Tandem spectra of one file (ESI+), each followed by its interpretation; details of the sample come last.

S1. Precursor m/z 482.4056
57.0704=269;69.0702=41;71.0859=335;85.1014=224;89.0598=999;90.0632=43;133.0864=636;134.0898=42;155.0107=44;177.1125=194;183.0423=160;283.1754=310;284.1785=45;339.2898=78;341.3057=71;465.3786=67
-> Likely formula C25H52O7 ([M+NH4]+, ion C25H56NO7+). Class: Organooxygen compounds. Elutes at 5.5 min.
Structure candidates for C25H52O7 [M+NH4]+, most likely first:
0.30 CCCCCCCCCCCCCOCCOCCOCCOCCOCCOCCO
0.11 CC(C)CCCCCCCCCCOCCOCCOCCOCCOCCOCCO
0.59 none of these
Fragment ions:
465.3786: C25H53O7+
283.1754: C12H27O7+
85.1014: C6H13+
71.0859: C5H11+
69.0702: C5H9+
57.0704: C4H9+

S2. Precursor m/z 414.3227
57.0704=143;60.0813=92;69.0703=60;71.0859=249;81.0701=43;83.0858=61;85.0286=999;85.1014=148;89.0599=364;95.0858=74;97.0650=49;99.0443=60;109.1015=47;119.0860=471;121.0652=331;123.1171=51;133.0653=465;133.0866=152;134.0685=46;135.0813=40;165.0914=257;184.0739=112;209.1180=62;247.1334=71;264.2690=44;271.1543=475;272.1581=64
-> Fragments are those of a acylcarnitine. Mass fits CAR 16:1;O, C23H43NO5, as [M+H]+. Elutes at 5.4 min.
Fragment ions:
271.1543: C14H23O5+
264.2690: C18H34N+
209.1180: C12H17O3+
184.0739: C9H12O4+•
165.0914: C10H13O2+
135.0813: C9H11O+
133.0653: C9H9O+
123.1171: C9H15+
121.0652: C8H9O+
119.0860: C9H11+
109.1015: C8H13+
99.0443: C5H7O2+
97.0650: C6H9O+
95.0858: C7H11+
85.1014: C6H13+
85.0286: C4H5O2+
83.0858: C6H11+
81.0701: C6H9+
71.0859: C5H11+
69.0703: C5H9+
60.0813: C3H10N+
57.0704: C4H9+

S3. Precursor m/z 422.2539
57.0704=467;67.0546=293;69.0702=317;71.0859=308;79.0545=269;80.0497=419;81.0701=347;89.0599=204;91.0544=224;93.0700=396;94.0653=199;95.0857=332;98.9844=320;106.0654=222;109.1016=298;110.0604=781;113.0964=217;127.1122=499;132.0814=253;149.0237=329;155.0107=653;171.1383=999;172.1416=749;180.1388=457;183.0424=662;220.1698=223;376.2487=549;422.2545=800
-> The ion is C23H36NO6+. Elutes at 5.6 min.
Fragment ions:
422.2545: precursor
376.2487: C22H34NO4+
220.1698: C14H22NO+
180.1388: C11H18NO+
171.1383: C10H19O2+
149.0237: C8H5O3+
132.0814: C9H10N+
127.1122: C8H15O+
113.0964: C7H13O+
110.0604: C6H8NO+
109.1016: C8H13+
106.0654: C7H8N+
95.0857: C7H11+
94.0653: C6H8N+
93.0700: C7H9+
91.0544: C7H7+
81.0701: C6H9+
80.0497: C5H6N+
79.0545: C6H7+
71.0859: C5H11+
69.0702: C5H9+
67.0546: C5H7+
57.0704: C4H9+

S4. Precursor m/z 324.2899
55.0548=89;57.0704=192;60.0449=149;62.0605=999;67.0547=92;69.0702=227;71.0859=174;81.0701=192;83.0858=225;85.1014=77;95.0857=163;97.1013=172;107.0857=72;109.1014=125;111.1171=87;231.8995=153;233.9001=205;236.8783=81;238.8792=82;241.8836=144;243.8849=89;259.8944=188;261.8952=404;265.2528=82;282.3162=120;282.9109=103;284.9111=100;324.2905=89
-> Lipid: NAE 18:2 (C20H37NO2, [M+H]+). Elutes at 5.4 min.
Fragment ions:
324.2905: precursor
265.2528: C18H33O+
111.1171: C8H15+
109.1014: C8H13+
107.0857: C8H11+
97.1013: C7H13+
95.0857: C7H11+
85.1014: C6H13+
83.0858: C6H11+
81.0701: C6H9+
71.0859: C5H11+
69.0702: C5H9+
67.0547: C5H7+
62.0605: C2H8NO+
60.0449: C2H6NO+
57.0704: C4H9+
55.0548: C4H7+

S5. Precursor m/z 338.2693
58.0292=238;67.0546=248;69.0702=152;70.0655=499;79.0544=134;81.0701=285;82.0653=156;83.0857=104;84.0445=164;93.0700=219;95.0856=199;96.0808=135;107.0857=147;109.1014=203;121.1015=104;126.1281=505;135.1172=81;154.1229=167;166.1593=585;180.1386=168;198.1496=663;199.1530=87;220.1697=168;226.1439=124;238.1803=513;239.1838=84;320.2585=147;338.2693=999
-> The ion is C20H36NO3+. Elutes at 5.7 min.
Fragment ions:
338.2693: precursor
320.2585: C20H34NO2+
238.1803: C14H24NO2+
226.1439: C12H20NO3+
220.1697: C14H22NO+
198.1496: C11H20NO2+
180.1386: C11H18NO+
166.1593: C11H20N+
154.1229: C9H16NO+
135.1172: C10H15+
126.1281: C8H16N+
121.1015: C9H13+
109.1014: C8H13+
107.0857: C8H11+
96.0808: C6H10N+
95.0856: C7H11+
93.0700: C7H9+
84.0445: C4H6NO+
83.0857: C6H11+
82.0653: C5H8N+
81.0701: C6H9+
79.0544: C6H7+
70.0655: C4H8N+
69.0702: C5H9+
67.0546: C5H7+
58.0292: C2H4NO+

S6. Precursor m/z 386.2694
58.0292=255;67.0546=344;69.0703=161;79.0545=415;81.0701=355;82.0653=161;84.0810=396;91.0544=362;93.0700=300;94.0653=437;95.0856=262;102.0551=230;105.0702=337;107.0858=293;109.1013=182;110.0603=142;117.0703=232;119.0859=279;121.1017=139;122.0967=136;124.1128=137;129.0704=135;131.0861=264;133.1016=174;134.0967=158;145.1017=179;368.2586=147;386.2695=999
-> The ion is C24H36NO3+. Elutes at 5.6 min.
Fragment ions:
386.2695: precursor
368.2586: C24H34NO2+
145.1017: C11H13+
134.0967: C9H12N+
133.1016: C10H13+
131.0861: C10H11+
129.0704: C10H9+
124.1128: C8H14N+
122.0967: C8H12N+
121.1017: C9H13+
119.0859: C9H11+
117.0703: C9H9+
110.0603: C6H8NO+
109.1013: C8H13+
107.0858: C8H11+
105.0702: C8H9+
102.0551: C4H8NO2+
95.0856: C7H11+
94.0653: C6H8N+
93.0700: C7H9+
91.0544: C7H7+
84.0810: C5H10N+
82.0653: C5H8N+
81.0701: C6H9+
79.0545: C6H7+
69.0703: C5H9+
67.0546: C5H7+
58.0292: C2H4NO+

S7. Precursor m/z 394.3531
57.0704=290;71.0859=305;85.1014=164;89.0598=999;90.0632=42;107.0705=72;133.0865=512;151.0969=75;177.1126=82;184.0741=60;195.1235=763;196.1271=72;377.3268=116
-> Likely formula C21H44O5 ([M+NH4]+, ion C21H48NO5+). Class: Organooxygen compounds. Elutes at 5.5 min.
Structure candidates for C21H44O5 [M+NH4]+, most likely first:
0.30 2-[2-[2-(2-tridecoxyethoxy)ethoxy]ethoxy]ethanol, CCCCCCCCCCCCCOCCOCCOCCOCCO
0.05 2-[2-[2-[2-(11-methyldodecoxy)ethoxy]ethoxy]ethoxy]ethanol, CC(C)CCCCCCCCCCOCCOCCOCCOCCO
0.65 none of these
Fragment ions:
377.3268: C21H45O5+
195.1235: C8H19O5+
151.0969: C6H15O4+
107.0705: C4H11O3+
85.1014: C6H13+
71.0859: C5H11+
57.0704: C4H9+

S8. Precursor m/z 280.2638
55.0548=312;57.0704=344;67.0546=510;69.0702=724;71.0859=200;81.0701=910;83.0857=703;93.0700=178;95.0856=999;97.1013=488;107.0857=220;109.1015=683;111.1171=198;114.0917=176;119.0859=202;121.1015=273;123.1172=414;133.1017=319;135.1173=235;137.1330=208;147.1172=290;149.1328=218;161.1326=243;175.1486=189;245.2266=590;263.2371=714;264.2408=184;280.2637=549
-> The ion is C18H34NO+. Possibly formed in the source. Elutes at 5.5 min.
Fragment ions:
280.2637: precursor
263.2371: C18H31O+
245.2266: C18H29+
149.1328: C11H17+
147.1172: C11H15+
137.1330: C10H17+
135.1173: C10H15+
133.1017: C10H13+
123.1172: C9H15+
121.1015: C9H13+
119.0859: C9H11+
114.0917: C6H12NO+
111.1171: C8H15+
109.1015: C8H13+
107.0857: C8H11+
97.1013: C7H13+
95.0856: C7H11+
93.0700: C7H9+
83.0857: C6H11+
81.0701: C6H9+
71.0859: C5H11+
69.0702: C5H9+
67.0546: C5H7+
57.0704: C4H9+
55.0548: C4H7+

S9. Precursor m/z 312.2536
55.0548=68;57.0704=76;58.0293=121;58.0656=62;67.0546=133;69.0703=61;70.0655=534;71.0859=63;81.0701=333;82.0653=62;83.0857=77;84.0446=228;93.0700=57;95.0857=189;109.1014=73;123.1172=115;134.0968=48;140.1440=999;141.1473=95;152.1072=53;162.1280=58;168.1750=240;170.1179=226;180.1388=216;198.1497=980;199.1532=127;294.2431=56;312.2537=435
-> Tentative composition C18H34NO3+. Elutes at 5.6 min.
Fragment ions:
312.2537: precursor
294.2431: C18H32NO2+
198.1497: C11H20NO2+
180.1388: C11H18NO+
170.1179: C9H16NO2+
168.1750: C11H22N+
162.1280: C11H16N+
152.1072: C9H14NO+
140.1440: C9H18N+
134.0968: C9H12N+
123.1172: C9H15+
109.1014: C8H13+
95.0857: C7H11+
93.0700: C7H9+
84.0446: C4H6NO+
83.0857: C6H11+
82.0653: C5H8N+
81.0701: C6H9+
71.0859: C5H11+
70.0655: C4H8N+
69.0703: C5H9+
67.0546: C5H7+
58.0656: C3H8N+
58.0293: C2H4NO+
57.0704: C4H9+
55.0548: C4H7+

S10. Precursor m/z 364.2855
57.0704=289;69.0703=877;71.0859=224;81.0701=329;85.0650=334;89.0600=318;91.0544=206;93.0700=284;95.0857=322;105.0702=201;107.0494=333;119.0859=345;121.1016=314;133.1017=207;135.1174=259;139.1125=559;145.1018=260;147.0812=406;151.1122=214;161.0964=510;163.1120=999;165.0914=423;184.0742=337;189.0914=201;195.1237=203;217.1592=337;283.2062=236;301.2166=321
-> Formula C22H37NO3 ([M+H]+), rings plus double bonds: 5. No structure assigned. Elutes at 5.3 min.
Fragment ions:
301.2166: C20H29O2+
283.2062: C20H27O+
217.1592: C15H21O+
189.0914: C12H13O2+
165.0914: C10H13O2+
163.1120: C11H15O+
161.0964: C11H13O+
151.1122: C10H15O+
147.0812: C10H11O+
145.1018: C11H13+
139.1125: C9H15O+
135.1174: C10H15+
133.1017: C10H13+
121.1016: C9H13+
119.0859: C9H11+
107.0494: C7H7O+
105.0702: C8H9+
95.0857: C7H11+
93.0700: C7H9+
91.0544: C7H7+
85.0650: C5H9O+
81.0701: C6H9+
71.0859: C5H11+
69.0703: C5H9+
57.0704: C4H9+

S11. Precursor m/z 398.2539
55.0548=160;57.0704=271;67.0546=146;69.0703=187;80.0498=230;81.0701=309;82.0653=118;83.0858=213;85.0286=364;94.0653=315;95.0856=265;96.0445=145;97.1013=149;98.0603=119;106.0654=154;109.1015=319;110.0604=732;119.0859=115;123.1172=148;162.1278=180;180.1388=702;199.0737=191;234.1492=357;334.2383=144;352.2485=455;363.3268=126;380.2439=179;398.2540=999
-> The ion is C21H36NO6+. Elutes at 5.7 min.
Fragment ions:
398.2540: precursor
380.2439: C21H34NO5+
352.2485: C20H34NO4+
334.2383: C20H32NO3+
234.1492: C14H20NO2+
180.1388: C11H18NO+
162.1278: C11H16N+
123.1172: C9H15+
119.0859: C9H11+
110.0604: C6H8NO+
109.1015: C8H13+
106.0654: C7H8N+
98.0603: C5H8NO+
97.1013: C7H13+
96.0445: C5H6NO+
95.0856: C7H11+
94.0653: C6H8N+
85.0286: C4H5O2+
83.0858: C6H11+
82.0653: C5H8N+
81.0701: C6H9+
80.0498: C5H6N+
69.0703: C5H9+
67.0546: C5H7+
57.0704: C4H9+
55.0548: C4H7+

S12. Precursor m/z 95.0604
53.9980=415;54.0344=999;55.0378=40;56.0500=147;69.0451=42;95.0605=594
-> The ion is C5H7N2+. Elutes at 5.6 min.
Fragment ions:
95.0605: precursor
69.0451: C3H5N2+
56.0500: C3H6N+
54.0344: C3H4N+

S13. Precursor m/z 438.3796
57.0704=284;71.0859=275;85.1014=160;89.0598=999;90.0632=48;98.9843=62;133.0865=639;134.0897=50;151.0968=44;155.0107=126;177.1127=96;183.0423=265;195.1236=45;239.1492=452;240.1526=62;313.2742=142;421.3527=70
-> Likely formula C23H48O6 ([M+NH4]+, ion C23H52NO6+). Elutes at 5.5 min.
Structure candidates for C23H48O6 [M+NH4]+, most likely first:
0.30 2-[2-[2-[2-(2-tridecoxyethoxy)ethoxy]ethoxy]ethoxy]ethanol, CCCCCCCCCCCCCOCCOCCOCCOCCOCCO
0.70 none of these
Fragment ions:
421.3527: C23H49O6+
239.1492: C10H23O6+
195.1236: C8H19O5+
151.0968: C6H15O4+
85.1014: C6H13+
71.0859: C5H11+
57.0704: C4H9+

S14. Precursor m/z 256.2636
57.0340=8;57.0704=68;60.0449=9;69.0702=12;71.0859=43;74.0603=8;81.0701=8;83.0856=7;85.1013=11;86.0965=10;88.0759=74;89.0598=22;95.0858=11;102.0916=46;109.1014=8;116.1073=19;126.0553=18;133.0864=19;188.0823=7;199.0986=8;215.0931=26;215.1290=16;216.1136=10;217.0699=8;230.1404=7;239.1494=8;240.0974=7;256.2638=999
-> Likely formula C16H33NO ([M+H]+, ion C16H34NO+). Elutes at 5.6 min.
Structure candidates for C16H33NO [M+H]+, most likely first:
0.28 Palmitamide, CCCCCCCCCCCCCCCC(N)=O
0.72 none of these
Fragment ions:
256.2638: precursor
116.1073: C6H14NO+
109.1014: C8H13+
102.0916: C5H12NO+
95.0858: C7H11+
88.0759: C4H10NO+
86.0965: C5H12N+
85.1013: C6H13+
83.0856: C6H11+
81.0701: C6H9+
74.0603: C3H8NO+
71.0859: C5H11+
69.0702: C5H9+
60.0449: C2H6NO+
57.0704: C4H9+
57.0340: C3H5O+

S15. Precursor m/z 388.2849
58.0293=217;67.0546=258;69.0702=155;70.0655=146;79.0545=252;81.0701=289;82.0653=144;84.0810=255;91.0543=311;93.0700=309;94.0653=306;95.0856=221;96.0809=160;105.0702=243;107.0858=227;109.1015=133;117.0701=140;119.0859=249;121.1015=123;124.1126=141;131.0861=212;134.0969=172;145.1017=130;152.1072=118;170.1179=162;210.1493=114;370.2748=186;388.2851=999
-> The ion is C24H38NO3+. Elutes at 5.7 min.
Fragment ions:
388.2851: precursor
370.2748: C24H36NO2+
210.1493: C12H20NO2+
170.1179: C9H16NO2+
152.1072: C9H14NO+
145.1017: C11H13+
134.0969: C9H12N+
131.0861: C10H11+
124.1126: C8H14N+
121.1015: C9H13+
119.0859: C9H11+
117.0701: C9H9+
109.1015: C8H13+
107.0858: C8H11+
105.0702: C8H9+
96.0809: C6H10N+
95.0856: C7H11+
94.0653: C6H8N+
93.0700: C7H9+
91.0543: C7H7+
84.0810: C5H10N+
82.0653: C5H8N+
81.0701: C6H9+
79.0545: C6H7+
70.0655: C4H8N+
69.0702: C5H9+
67.0546: C5H7+
58.0293: C2H4NO+

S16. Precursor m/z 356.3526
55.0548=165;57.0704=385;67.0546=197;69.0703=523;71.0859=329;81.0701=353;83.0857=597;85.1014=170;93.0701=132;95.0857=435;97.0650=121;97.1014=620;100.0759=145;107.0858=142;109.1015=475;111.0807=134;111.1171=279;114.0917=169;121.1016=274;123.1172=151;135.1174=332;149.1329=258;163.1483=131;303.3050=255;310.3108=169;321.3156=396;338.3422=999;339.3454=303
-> Likely formula C22H45NO2 ([M+H]+, ion C22H46NO2+). Elutes at 5.6 min.
Fragment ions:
338.3422: C22H44NO+
321.3156: C22H41O+
310.3108: C20H40NO+
303.3050: C22H39+
163.1483: C12H19+
149.1329: C11H17+
135.1174: C10H15+
123.1172: C9H15+
121.1016: C9H13+
114.0917: C6H12NO+
111.1171: C8H15+
111.0807: C7H11O+
109.1015: C8H13+
107.0858: C8H11+
100.0759: C5H10NO+
97.1014: C7H13+
97.0650: C6H9O+
95.0857: C7H11+
93.0701: C7H9+
85.1014: C6H13+
83.0857: C6H11+
81.0701: C6H9+
71.0859: C5H11+
69.0703: C5H9+
67.0546: C5H7+
57.0704: C4H9+
55.0548: C4H7+

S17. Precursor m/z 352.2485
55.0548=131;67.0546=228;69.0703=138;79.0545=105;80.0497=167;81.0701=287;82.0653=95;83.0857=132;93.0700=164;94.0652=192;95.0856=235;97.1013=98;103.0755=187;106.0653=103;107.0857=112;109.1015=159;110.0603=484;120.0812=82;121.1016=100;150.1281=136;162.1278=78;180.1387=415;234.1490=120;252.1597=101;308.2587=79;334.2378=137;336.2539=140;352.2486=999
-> The ion is C20H34NO4+. Elutes at 5.7 min.
Fragment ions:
352.2486: precursor
334.2378: C20H32NO3+
308.2587: C19H34NO2+
252.1597: C14H22NO3+
234.1490: C14H20NO2+
180.1387: C11H18NO+
162.1278: C11H16N+
150.1281: C10H16N+
121.1016: C9H13+
120.0812: C8H10N+
110.0603: C6H8NO+
109.1015: C8H13+
107.0857: C8H11+
106.0653: C7H8N+
103.0755: C5H11O2+
97.1013: C7H13+
95.0856: C7H11+
94.0652: C6H8N+
93.0700: C7H9+
83.0857: C6H11+
82.0653: C5H8N+
81.0701: C6H9+
80.0497: C5H6N+
79.0545: C6H7+
69.0703: C5H9+
67.0546: C5H7+
55.0548: C4H7+

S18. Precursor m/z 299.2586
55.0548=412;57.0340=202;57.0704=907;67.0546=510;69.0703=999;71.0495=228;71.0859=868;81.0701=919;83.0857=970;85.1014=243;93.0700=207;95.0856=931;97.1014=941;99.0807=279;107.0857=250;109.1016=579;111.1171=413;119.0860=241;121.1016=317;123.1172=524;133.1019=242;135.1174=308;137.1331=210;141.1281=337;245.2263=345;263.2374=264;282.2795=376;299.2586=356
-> The ion is C18H35O3+. Elutes at 5.4 min.
Fragment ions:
299.2586: precursor
263.2374: C18H31O+
245.2263: C18H29+
141.1281: C9H17O+
137.1331: C10H17+
135.1174: C10H15+
133.1019: C10H13+
123.1172: C9H15+
121.1016: C9H13+
119.0860: C9H11+
111.1171: C8H15+
109.1016: C8H13+
107.0857: C8H11+
99.0807: C6H11O+
97.1014: C7H13+
95.0856: C7H11+
93.0700: C7H9+
85.1014: C6H13+
83.0857: C6H11+
81.0701: C6H9+
71.0859: C5H11+
71.0495: C4H7O+
69.0703: C5H9+
67.0546: C5H7+
57.0704: C4H9+
57.0340: C3H5O+
55.0548: C4H7+

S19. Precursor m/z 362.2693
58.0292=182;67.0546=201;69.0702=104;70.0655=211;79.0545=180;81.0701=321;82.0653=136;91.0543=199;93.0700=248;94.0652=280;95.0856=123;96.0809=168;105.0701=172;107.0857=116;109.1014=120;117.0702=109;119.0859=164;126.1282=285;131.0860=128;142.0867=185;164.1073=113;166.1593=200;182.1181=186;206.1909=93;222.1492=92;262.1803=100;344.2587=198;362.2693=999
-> The ion is C22H36NO3+. Elutes at 5.6 min.
Fragment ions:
362.2693: precursor
344.2587: C22H34NO2+
262.1803: C16H24NO2+
222.1492: C13H20NO2+
206.1909: C14H24N+
182.1181: C10H16NO2+
166.1593: C11H20N+
164.1073: C10H14NO+
142.0867: C7H12NO2+
131.0860: C10H11+
126.1282: C8H16N+
119.0859: C9H11+
117.0702: C9H9+
109.1014: C8H13+
107.0857: C8H11+
105.0701: C8H9+
96.0809: C6H10N+
95.0856: C7H11+
94.0652: C6H8N+
93.0700: C7H9+
91.0543: C7H7+
82.0653: C5H8N+
81.0701: C6H9+
79.0545: C6H7+
70.0655: C4H8N+
69.0702: C5H9+
67.0546: C5H7+
58.0292: C2H4NO+

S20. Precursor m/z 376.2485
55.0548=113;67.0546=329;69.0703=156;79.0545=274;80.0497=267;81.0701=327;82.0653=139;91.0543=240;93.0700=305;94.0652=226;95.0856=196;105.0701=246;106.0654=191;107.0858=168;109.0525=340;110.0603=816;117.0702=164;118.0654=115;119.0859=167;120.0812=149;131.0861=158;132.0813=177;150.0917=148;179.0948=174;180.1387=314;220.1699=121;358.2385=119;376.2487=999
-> The ion is C22H34NO4+. Elutes at 5.6 min.
Fragment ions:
376.2487: precursor
358.2385: C22H32NO3+
220.1699: C14H22NO+
180.1387: C11H18NO+
179.0948: C10H13NO2+•
150.0917: C9H12NO+
132.0813: C9H10N+
131.0861: C10H11+
120.0812: C8H10N+
119.0859: C9H11+
118.0654: C8H8N+
117.0702: C9H9+
110.0603: C6H8NO+
109.0525: C6H7NO+•
107.0858: C8H11+
106.0654: C7H8N+
105.0701: C8H9+
95.0856: C7H11+
94.0652: C6H8N+
93.0700: C7H9+
91.0543: C7H7+
82.0653: C5H8N+
81.0701: C6H9+
80.0497: C5H6N+
79.0545: C6H7+
69.0703: C5H9+
67.0546: C5H7+
55.0548: C4H7+

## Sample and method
Organism: Mus musculus
Mass spectrometer: Q Exactive
Study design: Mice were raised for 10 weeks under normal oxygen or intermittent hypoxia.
This injection: material: pulmonary artery
Project: 2017 Mouse intermittent hypoxia (IH) - Aorta & pulmonary artery
Accession: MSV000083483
